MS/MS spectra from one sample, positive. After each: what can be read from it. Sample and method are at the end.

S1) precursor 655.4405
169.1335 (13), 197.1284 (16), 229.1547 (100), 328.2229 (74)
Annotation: Composition C32H59N6O8+; not identified further. Confidence 0.99. Retention 1.9 min.
Peak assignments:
169.1335: C9H17N2O+
197.1284: C10H17N2O2+
229.1547: C11H21N2O3+
328.2229: C16H30N3O4+

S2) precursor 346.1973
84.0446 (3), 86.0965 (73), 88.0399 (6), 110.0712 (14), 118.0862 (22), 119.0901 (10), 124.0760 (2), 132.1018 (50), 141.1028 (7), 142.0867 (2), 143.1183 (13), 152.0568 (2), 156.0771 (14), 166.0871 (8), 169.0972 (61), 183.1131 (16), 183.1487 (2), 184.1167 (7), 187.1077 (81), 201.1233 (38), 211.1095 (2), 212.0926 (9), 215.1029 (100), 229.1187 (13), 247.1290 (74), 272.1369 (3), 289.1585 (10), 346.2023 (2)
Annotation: Likely formula C15H27N3O6 ([M+H]+, ion C15H28N3O6+). Confidence 0.97. Retention 1.9 min.
Peak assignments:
86.0965: C5H12N+
88.0399: C3H6NO2+
110.0712: C5H8N3+
118.0862: C5H12NO2+
132.1018: C6H14NO2+
141.1028: C7H13N2O+
143.1183: C7H15N2O+
156.0771: C6H10N3O2+
166.0871: C9H12NO2+
169.0972: C8H13N2O2+
183.1131: C9H15N2O2+
187.1077: C8H15N2O3+
201.1233: C9H17N2O3+
212.0926: C10H14NO4+
215.1029: C9H15N2O4+
229.1187: C10H17N2O4+
247.1290: C10H19N2O5+
Possible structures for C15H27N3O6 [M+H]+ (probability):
Val-Asp-Ile, CCC(C)C(NC(=O)C(CC(=O)O)NC(=O)C(N)C(C)C)C(=O)O: 0.06
Asp-Val-Ile, CCC(C)C(NC(=O)C(NC(=O)C(N)CC(=O)O)C(C)C)C(=O)O: 0.04
Leu-Asp-Val, CC(C)CC(N)C(=O)NC(CC(=O)O)C(=O)NC(C(=O)O)C(C)C: 0.04
Val-Asp-Leu, CC(C)CC(NC(=O)C(CC(=O)O)NC(=O)C(N)C(C)C)C(=O)O: 0.03
Asp-Val-Leu, CC(C)CC(NC(=O)C(NC(=O)C(N)CC(=O)O)C(C)C)C(=O)O: 0.03
none of these: 0.80

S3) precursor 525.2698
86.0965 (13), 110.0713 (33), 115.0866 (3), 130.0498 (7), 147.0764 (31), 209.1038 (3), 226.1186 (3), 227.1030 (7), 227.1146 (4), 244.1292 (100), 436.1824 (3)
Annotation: Composition C23H37N6O8+; not identified further. Class: Polypeptides. Confidence 0.93. Retention 2.0 min.
Peak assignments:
86.0965: C5H12N+
110.0713: C5H8N3+
130.0498: C5H8NO3+
147.0764: C5H11N2O3+
227.1030: C10H15N2O4+
244.1292: C10H18N3O4+

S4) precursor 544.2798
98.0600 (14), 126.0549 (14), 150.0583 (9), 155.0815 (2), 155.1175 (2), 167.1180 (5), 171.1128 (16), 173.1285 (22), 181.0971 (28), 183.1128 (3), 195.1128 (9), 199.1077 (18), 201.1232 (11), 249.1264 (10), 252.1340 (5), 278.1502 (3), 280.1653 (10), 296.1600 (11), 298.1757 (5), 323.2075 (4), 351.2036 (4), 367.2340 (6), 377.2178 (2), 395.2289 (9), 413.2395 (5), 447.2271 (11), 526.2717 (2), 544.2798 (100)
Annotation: Likely formula C24H41N5O7S ([M+H]+, ion C24H42N5O7S+). Confidence 0.99. Retention 2.0 min.
Peak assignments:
98.0600: C5H8NO+
126.0549: C6H8NO2+
150.0583: C5H12NO2S+
155.0815: C7H11N2O2+
155.1175: C8H15N2O+
167.1180: C9H15N2O+
171.1128: C8H15N2O2+
173.1285: C8H17N2O2+
181.0971: C9H13N2O2+
183.1128: C9H15N2O2+
195.1128: C10H15N2O2+
199.1077: C9H15N2O3+
201.1232: C9H17N2O3+
252.1340: C12H18N3O3+
278.1502: C14H20N3O3+
280.1653: C14H22N3O3+
296.1600: C14H22N3O4+
298.1757: C14H24N3O4+
351.2036: C17H27N4O4+
367.2340: C18H31N4O4+
377.2178: C19H29N4O4+
395.2289: C19H31N4O5+
413.2395: C19H33N4O6+
447.2271: C19H35N4O6S+
526.2717: C24H40N5O6S+
544.2798: precursor
Possible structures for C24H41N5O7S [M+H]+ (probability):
CSCCC(NC(=O)C(NC(=O)C(NC(=O)C1CCCN1C(=O)C1CCCN1)C(C)O)C(C)C)C(=O)O (in silico): 0.22
none of these: 0.78

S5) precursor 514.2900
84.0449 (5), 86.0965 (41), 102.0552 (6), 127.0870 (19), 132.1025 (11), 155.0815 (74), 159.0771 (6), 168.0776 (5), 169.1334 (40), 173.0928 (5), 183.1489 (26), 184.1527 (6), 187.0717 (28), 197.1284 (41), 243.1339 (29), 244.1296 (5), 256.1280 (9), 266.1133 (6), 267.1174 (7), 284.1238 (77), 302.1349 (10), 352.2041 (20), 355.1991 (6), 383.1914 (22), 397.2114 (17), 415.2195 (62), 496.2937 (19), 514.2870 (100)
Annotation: Likely formula C23H39N5O8 ([M+H]+, ion C23H40N5O8+). Confidence 0.92. Retention 2.0 min.
Peak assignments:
84.0449: C4H6NO+
86.0965: C5H12N+
102.0552: C4H8NO2+
127.0870: C6H11N2O+
132.1025: C6H14NO2+
155.0815: C7H11N2O2+
159.0771: C6H11N2O3+
168.0776: C7H10N3O2+
169.1334: C9H17N2O+
173.0928: C7H13N2O3+
183.1489: C10H19N2O+
187.0717: C7H11N2O4+
197.1284: C10H17N2O2+
243.1339: C11H19N2O4+
244.1296: C10H18N3O4+
266.1133: C12H16N3O4+
284.1238: C12H18N3O5+
302.1349: C12H20N3O6+
383.1914: C17H27N4O6+
397.2114: C21H27N5O3+•
415.2195: C18H31N4O7+
514.2870: precursor

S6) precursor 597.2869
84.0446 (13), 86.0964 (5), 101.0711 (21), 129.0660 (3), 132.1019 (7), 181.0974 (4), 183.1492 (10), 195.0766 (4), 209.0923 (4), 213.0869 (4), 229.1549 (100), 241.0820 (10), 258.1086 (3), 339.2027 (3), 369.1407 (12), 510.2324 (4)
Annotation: Likely formula C26H40N6O10 ([M+H]+, ion C26H41N6O10+). Confidence 0.96. Retention 2.0 min.
Peak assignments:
84.0446: C4H6NO+
86.0964: C5H12N+
101.0711: C4H9N2O+
132.1019: C6H14NO2+
183.1492: C10H19N2O+
195.0766: C9H11N2O3+
229.1549: C11H21N2O3+
241.0820: C10H13N2O5+
369.1407: C15H21N4O7+
Possible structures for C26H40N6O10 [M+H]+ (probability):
CCC(C)C(NC(=O)C1CCCN1C(=O)C(CCC(N)=O)NC(=O)C(CCC(=O)O)NC(=O)C1CCC(=O)N1)C(=O)O (in silico): 0.11
CC(C)CC(NC(=O)C1CCCN1C(=O)C(CCC(N)=O)NC(=O)C(CCC(=O)O)NC(=O)C1CCC(=O)N1)C(=O)O (in silico): 0.03
none of these: 0.86

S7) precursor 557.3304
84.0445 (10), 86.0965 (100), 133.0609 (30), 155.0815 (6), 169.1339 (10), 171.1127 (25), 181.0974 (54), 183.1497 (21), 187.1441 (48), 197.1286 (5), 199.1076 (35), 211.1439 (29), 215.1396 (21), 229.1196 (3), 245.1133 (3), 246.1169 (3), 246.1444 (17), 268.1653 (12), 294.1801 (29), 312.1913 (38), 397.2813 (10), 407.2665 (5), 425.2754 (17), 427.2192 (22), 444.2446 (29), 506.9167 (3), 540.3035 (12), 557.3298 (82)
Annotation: Likely formula C25H44N6O8 ([M+H]+, ion C25H45N6O8+). Confidence 1.00. Retention 2.1 min.
Peak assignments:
84.0445: C4H6NO+
86.0965: C5H12N+
133.0609: C4H9N2O3+
155.0815: C7H11N2O2+
169.1339: C9H17N2O+
171.1127: C8H15N2O2+
181.0974: C9H13N2O2+
183.1497: C10H19N2O+
187.1441: C9H19N2O2+
197.1286: C10H17N2O2+
199.1076: C9H15N2O3+
211.1439: C11H19N2O2+
215.1396: C10H19N2O3+
246.1444: C10H20N3O4+
268.1653: C13H22N3O3+
312.1913: C15H26N3O4+
425.2754: C21H37N4O5+
427.2192: C19H31N4O7+
444.2446: C19H34N5O7+
540.3035: C25H42N5O8+
557.3298: precursor

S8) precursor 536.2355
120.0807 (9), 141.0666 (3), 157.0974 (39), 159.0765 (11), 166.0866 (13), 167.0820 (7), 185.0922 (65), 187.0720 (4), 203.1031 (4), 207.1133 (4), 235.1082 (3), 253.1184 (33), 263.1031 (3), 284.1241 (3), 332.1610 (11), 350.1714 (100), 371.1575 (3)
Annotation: Likely formula C24H33N5O9 ([M+H]+, ion C24H34N5O9+). Confidence 0.98. Retention 2.1 min.
Peak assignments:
120.0807: C8H10N+
157.0974: C7H13N2O2+
159.0765: C6H11N2O3+
166.0866: C9H12NO2+
167.0820: C8H11N2O2+
185.0922: C8H13N2O3+
207.1133: C11H15N2O2+
253.1184: C12H17N2O4+
332.1610: C17H22N3O4+
350.1714: C17H24N3O5+
Possible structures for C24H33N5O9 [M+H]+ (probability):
CC(NC(=O)C(N)CC(=O)O)C(=O)N1CCCC1C(=O)NC(CO)C(=O)NC(Cc1ccccc1)C(=O)O (in silico): 0.12
CC(N)C(=O)NC(CC(=O)O)C(=O)N1CCCC1C(=O)NC(CO)C(=O)NC(Cc1ccccc1)C(=O)O (in silico): 0.06
none of these: 0.82

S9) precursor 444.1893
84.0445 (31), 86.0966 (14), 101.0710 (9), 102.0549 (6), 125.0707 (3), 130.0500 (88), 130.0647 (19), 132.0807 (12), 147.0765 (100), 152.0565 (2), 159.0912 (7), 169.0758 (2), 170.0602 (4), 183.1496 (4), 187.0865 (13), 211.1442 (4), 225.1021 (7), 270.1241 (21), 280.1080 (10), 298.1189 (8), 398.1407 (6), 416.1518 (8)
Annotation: Likely formula C21H25N5O6 ([M+H]+, ion C21H26N5O6+). Confidence 0.99. Retention 2.1 min.
Peak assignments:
84.0445: C4H6NO+
86.0966: C5H12N+
101.0710: C4H9N2O+
102.0549: C4H8NO2+
130.0500: C5H8NO3+
130.0647: C9H8N+
132.0807: C9H10N+
147.0765: C5H11N2O3+
159.0912: C10H11N2+
183.1496: C10H19N2O+
187.0865: C11H11N2O+
225.1021: C14H13N2O+
270.1241: C15H16N3O2+
280.1080: C16H14N3O2+
298.1189: C16H16N3O3+
Possible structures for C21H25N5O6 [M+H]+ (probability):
NC(=O)CCC(NC(=O)C(Cc1c[nH]c2ccccc12)NC(=O)C1CCC(=O)N1)C(=O)O (in silico): 0.19
none of these: 0.81

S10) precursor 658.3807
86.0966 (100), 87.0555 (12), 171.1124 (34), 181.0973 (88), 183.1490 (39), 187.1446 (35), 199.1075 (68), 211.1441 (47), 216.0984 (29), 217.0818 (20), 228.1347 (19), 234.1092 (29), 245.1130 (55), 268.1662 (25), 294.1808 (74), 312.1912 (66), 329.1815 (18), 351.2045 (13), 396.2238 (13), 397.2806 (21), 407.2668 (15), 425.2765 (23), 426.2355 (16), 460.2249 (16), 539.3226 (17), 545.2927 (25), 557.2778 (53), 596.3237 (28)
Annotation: Likely formula C29H51N7O10 ([M+H]+, ion C29H52N7O10+). Confidence 0.96. Retention 2.2 min.
Peak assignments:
86.0966: C5H12N+
87.0555: C3H7N2O+
171.1124: C8H15N2O2+
181.0973: C9H13N2O2+
183.1490: C10H19N2O+
187.1446: C9H19N2O2+
199.1075: C9H15N2O3+
211.1441: C11H19N2O2+
217.0818: C8H13N2O5+
228.1347: C10H18N3O3+
245.1130: C10H17N2O5+
268.1662: C13H22N3O3+
294.1808: C15H24N3O3+
312.1912: C15H26N3O4+
425.2765: C21H37N4O5+
426.2355: C19H32N5O6+
539.3226: C28H41N7O4+•
545.2927: C23H41N6O9+

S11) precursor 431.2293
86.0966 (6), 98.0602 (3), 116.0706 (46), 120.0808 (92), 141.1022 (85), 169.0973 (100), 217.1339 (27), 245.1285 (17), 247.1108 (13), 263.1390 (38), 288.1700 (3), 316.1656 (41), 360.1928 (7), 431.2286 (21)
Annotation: Likely formula C22H30N4O5 ([M+H]+, ion C22H31N4O5+). Confidence 0.99. Retention 2.2 min.
Peak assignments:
86.0966: C5H12N+
116.0706: C5H10NO2+
120.0808: C8H10N+
141.1022: C7H13N2O+
169.0973: C8H13N2O2+
217.1339: C13H17N2O+
245.1285: C14H17N2O2+
263.1390: C14H19N2O3+
316.1656: C17H22N3O3+
360.1928: C19H26N3O4+
431.2286: precursor
Possible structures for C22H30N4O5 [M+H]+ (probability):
CC(N)C(=O)N1CCCC1C(=O)NC(Cc1ccccc1)C(=O)N1CCCC1C(=O)O (in silico): 0.22
none of these: 0.78

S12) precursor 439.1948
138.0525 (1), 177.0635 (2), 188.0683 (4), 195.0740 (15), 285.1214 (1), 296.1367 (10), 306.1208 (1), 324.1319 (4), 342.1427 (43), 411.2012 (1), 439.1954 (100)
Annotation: Likely formula C21H28N4O5 ([M+Na]+, ion C21H28N4NaO5+). Confidence 1.00. Retention 2.3 min.
Peak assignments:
177.0635: C7H10N2NaO2+
188.0683: C9H11NNaO2+
195.0740: C7H12N2NaO3+
296.1367: C15H19N3NaO2+
324.1319: C16H19N3NaO3+
342.1427: C16H21N3NaO4+
439.1954: precursor
Possible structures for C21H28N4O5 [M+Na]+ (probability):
NCC(=O)N1CCCC1C(=O)NC(Cc1ccccc1)C(=O)N1CCCC1C(=O)O (in silico): 0.16
none of these: 0.84

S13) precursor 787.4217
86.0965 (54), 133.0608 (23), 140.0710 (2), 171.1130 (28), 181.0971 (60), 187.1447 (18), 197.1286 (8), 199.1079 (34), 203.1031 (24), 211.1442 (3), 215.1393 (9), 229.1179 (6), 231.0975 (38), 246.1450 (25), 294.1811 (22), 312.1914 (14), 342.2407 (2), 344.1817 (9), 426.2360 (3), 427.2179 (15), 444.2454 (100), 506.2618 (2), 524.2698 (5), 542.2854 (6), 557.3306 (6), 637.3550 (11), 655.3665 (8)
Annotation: Likely formula C34H58N8O13 ([M+H]+, ion C34H59N8O13+). Confidence 0.93. Retention 2.3 min.
Peak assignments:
86.0965: C5H12N+
133.0608: C4H9N2O3+
171.1130: C8H15N2O2+
181.0971: C9H13N2O2+
187.1447: C9H19N2O2+
197.1286: C10H17N2O2+
199.1079: C9H15N2O3+
215.1393: C10H19N2O3+
229.1179: C10H17N2O4+
231.0975: C9H15N2O5+
246.1450: C10H20N3O4+
294.1811: C15H24N3O3+
312.1914: C15H26N3O4+
655.3665: C30H51N6O10+

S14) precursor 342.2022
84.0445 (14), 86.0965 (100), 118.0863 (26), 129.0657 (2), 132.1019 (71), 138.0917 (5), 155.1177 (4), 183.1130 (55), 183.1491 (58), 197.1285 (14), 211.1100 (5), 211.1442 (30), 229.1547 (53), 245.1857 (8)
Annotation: Likely formula C16H27N3O5 ([M+H]+, ion C16H28N3O5+). Confidence 0.77. Retention 2.4 min.
Peak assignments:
84.0445: C4H6NO+
86.0965: C5H12N+
118.0863: C5H12NO2+
132.1019: C6H14NO2+
138.0917: C8H12NO+
183.1130: C9H15N2O2+
183.1491: C10H19N2O+
197.1285: C10H17N2O2+
211.1442: C11H19N2O2+
229.1547: C11H21N2O3+
245.1857: C12H25N2O3+

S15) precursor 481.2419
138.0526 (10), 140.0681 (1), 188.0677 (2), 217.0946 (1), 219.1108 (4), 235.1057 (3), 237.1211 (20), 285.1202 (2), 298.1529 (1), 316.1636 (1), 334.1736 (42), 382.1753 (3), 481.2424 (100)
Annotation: Likely formula C24H34N4O5 ([M+Na]+, ion C24H34N4NaO5+). Class: Polypeptides. Confidence 0.99. Retention 2.4 min.
Peak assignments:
138.0526: C5H9NNaO2+
219.1108: C10H16N2NaO2+
235.1057: C10H16N2NaO3+
237.1211: C10H18N2NaO3+
334.1736: C15H25N3NaO4+
481.2424: precursor
Possible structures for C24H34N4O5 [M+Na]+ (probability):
CC(C)C(N)C(=O)N1CCCC1C(=O)N1CCCC1C(=O)NC(Cc1ccccc1)C(=O)O (in silico): 0.22
none of these: 0.78

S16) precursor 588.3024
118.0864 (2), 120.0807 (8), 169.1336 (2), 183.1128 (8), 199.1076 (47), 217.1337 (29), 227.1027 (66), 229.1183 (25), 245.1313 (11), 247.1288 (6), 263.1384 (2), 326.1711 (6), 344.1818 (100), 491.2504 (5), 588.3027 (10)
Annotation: Likely formula C29H41N5O8 ([M+H]+, ion C29H42N5O8+). Confidence 0.98. Retention 2.6 min.
Peak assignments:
120.0807: C8H10N+
183.1128: C9H15N2O2+
199.1076: C9H15N2O3+
217.1337: C13H17N2O+
227.1027: C10H15N2O4+
229.1183: C10H17N2O4+
247.1288: C10H19N2O5+
326.1711: C15H24N3O5+
344.1818: C15H26N3O6+
491.2504: C24H35N4O7+
588.3027: precursor
Possible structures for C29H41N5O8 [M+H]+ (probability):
CC(C)C(NC(=O)C(CCC(=O)O)NC(=O)C1CCCN1C(=O)C(Cc1ccccc1)NC(=O)C1CCCN1)C(=O)O (in silico): 0.18
CC(C)C(NC(=O)C(CCC(=O)O)NC(=O)C1CCCN1C(=O)C1CCCN1C(=O)C(N)Cc1ccccc1)C(=O)O (in silico): 0.03
none of these: 0.79

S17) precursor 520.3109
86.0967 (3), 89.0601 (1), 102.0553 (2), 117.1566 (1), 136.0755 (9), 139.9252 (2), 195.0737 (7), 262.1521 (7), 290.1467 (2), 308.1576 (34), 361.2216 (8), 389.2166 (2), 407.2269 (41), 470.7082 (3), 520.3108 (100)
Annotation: Likely formula C24H43N5O6 ([M+Na]+, ion C24H43N5NaO6+). This ion alone may not settle the call. Confidence 0.92. Retention 2.7 min.
Peak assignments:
86.0967: C5H12N+
136.0755: C8H10NO+
195.0737: C7H12N2NaO3+
361.2216: C17H30N4NaO3+
389.2166: C18H30N4NaO4+
407.2269: C18H32N4NaO5+
520.3108: precursor

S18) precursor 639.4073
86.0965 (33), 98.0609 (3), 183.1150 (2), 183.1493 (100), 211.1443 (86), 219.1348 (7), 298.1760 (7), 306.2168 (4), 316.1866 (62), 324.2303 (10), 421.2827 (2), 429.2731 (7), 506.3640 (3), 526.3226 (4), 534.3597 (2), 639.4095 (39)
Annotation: Likely formula C31H54N6O8 ([M+H]+, ion C31H55N6O8+). Confidence 0.99. Retention 2.8 min.
Peak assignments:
86.0965: C5H12N+
183.1493: C10H19N2O+
211.1443: C11H19N2O2+
298.1760: C14H24N3O4+
316.1866: C14H26N3O5+
639.4095: precursor

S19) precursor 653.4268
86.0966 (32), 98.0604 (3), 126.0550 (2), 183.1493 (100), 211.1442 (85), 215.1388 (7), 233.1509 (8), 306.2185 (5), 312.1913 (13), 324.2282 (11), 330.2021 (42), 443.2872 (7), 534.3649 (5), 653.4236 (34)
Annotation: Likely formula C32H56N6O8 ([M+H]+, ion C32H57N6O8+). Confidence 0.99. Retention 2.9 min.
Peak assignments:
86.0966: C5H12N+
183.1493: C10H19N2O+
211.1442: C11H19N2O2+
215.1388: C10H19N2O3+
233.1509: C11H17N6+
306.2185: C17H28N3O2+
312.1913: C15H26N3O4+
324.2282: C17H30N3O3+
330.2021: C15H28N3O5+
443.2872: C21H39N4O6+
534.3649: C28H48N5O5+
653.4236: precursor

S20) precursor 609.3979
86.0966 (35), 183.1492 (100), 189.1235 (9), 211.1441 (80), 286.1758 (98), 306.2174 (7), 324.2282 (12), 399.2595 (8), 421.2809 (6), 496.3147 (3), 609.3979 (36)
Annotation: Likely formula C30H52N6O7 ([M+H]+, ion C30H53N6O7+). Confidence 0.95. Retention 2.9 min.
Peak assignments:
86.0966: C5H12N+
183.1492: C10H19N2O+
189.1235: C8H17N2O3+
211.1441: C11H19N2O2+
286.1758: C13H24N3O4+
306.2174: C17H28N3O2+
324.2282: C17H30N3O3+
399.2595: C19H35N4O5+
421.2809: C22H37N4O4+
609.3979: precursor

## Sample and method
The study covers: Pseudomonas, Bacillus
Instrument: Q Exactive
Study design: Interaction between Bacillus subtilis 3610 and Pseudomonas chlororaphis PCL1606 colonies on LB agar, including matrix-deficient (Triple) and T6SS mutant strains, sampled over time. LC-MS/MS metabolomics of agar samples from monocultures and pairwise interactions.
Medium: LB agar
Time: 96 h
Study: Pseud Bac timecourse 2
Accession: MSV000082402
